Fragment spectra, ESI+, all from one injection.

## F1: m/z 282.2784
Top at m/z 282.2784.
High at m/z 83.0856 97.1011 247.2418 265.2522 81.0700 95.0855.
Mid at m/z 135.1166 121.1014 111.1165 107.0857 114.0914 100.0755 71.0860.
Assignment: The ion is C18H36NO+. Class: Fatty Acyls. Possibly formed in the source. Confidence 1.00. tR 861 s.

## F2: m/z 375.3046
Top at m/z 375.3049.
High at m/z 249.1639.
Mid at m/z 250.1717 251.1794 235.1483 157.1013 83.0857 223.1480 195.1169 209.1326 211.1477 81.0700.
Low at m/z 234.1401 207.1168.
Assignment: The ion is C28H39+. Confidence 0.95. tR 872 s.

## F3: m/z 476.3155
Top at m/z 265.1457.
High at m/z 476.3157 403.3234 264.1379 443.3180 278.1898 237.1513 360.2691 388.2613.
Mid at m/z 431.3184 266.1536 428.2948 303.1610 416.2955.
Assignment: Ion C31H42NO3+; neutral C31H41NO3, RDBE 12; structure open. tR 853 s.

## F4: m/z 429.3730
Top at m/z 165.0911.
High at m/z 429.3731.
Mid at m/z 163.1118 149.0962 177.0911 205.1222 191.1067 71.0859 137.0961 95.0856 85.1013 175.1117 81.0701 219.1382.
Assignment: The ion is C29H49O2+. Class: Prenol lipids. Confidence 0.98. tR 878 s.

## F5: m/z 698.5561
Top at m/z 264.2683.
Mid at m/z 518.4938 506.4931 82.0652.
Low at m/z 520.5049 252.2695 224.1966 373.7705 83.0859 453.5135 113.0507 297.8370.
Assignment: Lipid: HexCer 18:1;O2/16:1 (C40H75NO8, [M+H]+). Double-bond positions are not determined. tR 919 s.

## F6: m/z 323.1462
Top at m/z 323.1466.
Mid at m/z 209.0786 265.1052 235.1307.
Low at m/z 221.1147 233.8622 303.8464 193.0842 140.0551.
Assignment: Ion C15H24NaO6+, likely [M+Na]+ of C15H24O6; structure open. Confidence 0.93. tR 887 s.
Structure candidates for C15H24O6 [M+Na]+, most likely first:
- C=CCOC1C(C2COC(C)(C)O2)OC2OC(C)(C)OC21, p=6%
- C=CCC1(O)C(C2COC(C)(C)O2)OC2OC(C)(C)OC21, p=6%
- C=CC1(O)C2OC(C)(C)OC2OC1(C)C1COC(C)(C)O1, p=3%
- something else, p=85%

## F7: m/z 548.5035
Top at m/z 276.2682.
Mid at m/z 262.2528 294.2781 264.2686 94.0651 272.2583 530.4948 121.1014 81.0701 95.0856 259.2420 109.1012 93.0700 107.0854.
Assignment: Ion C35H66NO3+, likely [M+H]+ of C35H65NO3; structure open. Confidence 0.94. tR 863 s.

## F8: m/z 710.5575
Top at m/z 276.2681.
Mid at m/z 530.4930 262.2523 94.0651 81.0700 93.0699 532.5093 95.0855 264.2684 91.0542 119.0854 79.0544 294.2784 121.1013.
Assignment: The ion is C41H76NO8+. Confidence 0.95. tR 866 s.

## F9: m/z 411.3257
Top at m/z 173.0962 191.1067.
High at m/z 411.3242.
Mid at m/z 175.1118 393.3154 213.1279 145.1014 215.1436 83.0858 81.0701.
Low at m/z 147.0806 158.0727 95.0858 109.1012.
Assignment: The ion is C28H43O2+. Class: Steroids and steroid derivatives. Confidence 1.00. tR 922 s.

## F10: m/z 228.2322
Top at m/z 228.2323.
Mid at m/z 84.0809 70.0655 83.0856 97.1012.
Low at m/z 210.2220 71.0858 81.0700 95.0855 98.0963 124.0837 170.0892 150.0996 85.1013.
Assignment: Ion C14H30NO+, likely [M+H]+ of C14H29NO; structure open. Confidence 0.97. tR 846 s.
Structure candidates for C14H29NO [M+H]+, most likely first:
- N-tetradecylidenehydroxylamine, CCCCCCCCCCCCCC=NO, p=15%
- something else, p=85%

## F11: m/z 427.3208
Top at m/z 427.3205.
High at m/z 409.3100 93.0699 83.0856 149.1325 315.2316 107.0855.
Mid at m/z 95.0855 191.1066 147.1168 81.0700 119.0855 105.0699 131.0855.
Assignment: The ion is C28H43O3+. Class: Steroids and steroid derivatives. Confidence 0.99. tR 843 s.

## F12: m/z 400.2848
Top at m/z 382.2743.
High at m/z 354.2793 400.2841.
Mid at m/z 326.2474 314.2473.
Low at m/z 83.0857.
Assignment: The ion is C25H38NO3+. Confidence 0.99. tR 848 s.

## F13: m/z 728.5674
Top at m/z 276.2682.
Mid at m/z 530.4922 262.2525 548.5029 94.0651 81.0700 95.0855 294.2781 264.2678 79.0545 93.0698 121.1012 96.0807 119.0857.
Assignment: Lipid HexCer 35:2;O3 (C41H77NO9, [M+H]+); chains and positions are not fixed. Confidence 0.92. tR 860 s.

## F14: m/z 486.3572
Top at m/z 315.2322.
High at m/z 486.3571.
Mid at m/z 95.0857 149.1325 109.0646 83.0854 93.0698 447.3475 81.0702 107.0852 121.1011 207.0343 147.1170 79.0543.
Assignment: The ion is C30H48NO4+. Confidence 0.94. tR 855 s.

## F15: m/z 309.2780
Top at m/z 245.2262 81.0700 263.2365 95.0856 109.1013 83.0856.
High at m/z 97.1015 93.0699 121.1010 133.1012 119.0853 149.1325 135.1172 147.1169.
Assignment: Lipid FA 18:2 ethyl ester (C20H36O2, [M+H]+), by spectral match. Belongs to fatty acid ester. tR 940 s.

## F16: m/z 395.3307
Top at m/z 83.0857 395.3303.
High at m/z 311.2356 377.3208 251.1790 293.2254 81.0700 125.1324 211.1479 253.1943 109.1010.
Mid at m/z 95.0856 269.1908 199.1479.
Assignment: The ion is C28H43O+. Class: Steroids and steroid derivatives. Confidence 1.00. tR 869 s.
Structure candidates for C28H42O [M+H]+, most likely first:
- CC(C)C(C)C=CC(C)C1CC=C2C3=C(CCC21C)C1(C)CCC(O)CC1=CC3, p=10%
- something else, p=90%

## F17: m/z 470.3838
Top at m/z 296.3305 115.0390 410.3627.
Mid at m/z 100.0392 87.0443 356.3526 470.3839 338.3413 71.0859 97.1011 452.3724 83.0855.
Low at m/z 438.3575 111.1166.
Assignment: Best ion formula, uncertain: C27H52NO5+. Confidence 0.83. tR 915 s.

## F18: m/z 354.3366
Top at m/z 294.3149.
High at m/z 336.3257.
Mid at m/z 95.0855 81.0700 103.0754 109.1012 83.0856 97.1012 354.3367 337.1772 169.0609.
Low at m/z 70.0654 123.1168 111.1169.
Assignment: Ion C22H44NO2+, likely [M+H]+ of C22H43NO2; structure open. Confidence 0.84. tR 857 s.

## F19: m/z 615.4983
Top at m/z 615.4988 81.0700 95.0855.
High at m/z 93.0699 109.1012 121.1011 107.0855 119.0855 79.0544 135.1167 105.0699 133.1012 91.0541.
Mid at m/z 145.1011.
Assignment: The ion is C39H67O5+. Class: Glycerolipids. Confidence 0.99. tR 869 s.

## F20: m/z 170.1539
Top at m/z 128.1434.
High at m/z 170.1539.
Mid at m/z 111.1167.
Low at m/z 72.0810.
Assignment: Ion C10H20NO+, likely [M+H]+ of C10H19NO; structure open. Confidence 0.93. tR 914 s.

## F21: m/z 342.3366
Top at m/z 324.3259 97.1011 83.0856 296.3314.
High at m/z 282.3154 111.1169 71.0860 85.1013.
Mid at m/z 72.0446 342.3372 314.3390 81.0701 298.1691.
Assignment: Ion C21H44NO2+, likely [M+H]+ of C21H43NO2; structure open. Confidence 0.95. tR 891 s.

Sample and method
Species: Penicillium
MS platform: Q Exactive
Preparation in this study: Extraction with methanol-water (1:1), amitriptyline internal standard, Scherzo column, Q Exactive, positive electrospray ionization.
Sample metadata: time: 1 month; material: fungal Mycelia; method: Scherzo column, positive ESI, Q Exactive; extract: methanol-water (1:1)
Data set: Tomato Endophyte Positive Mode
Tags: Tomato, Endophyte
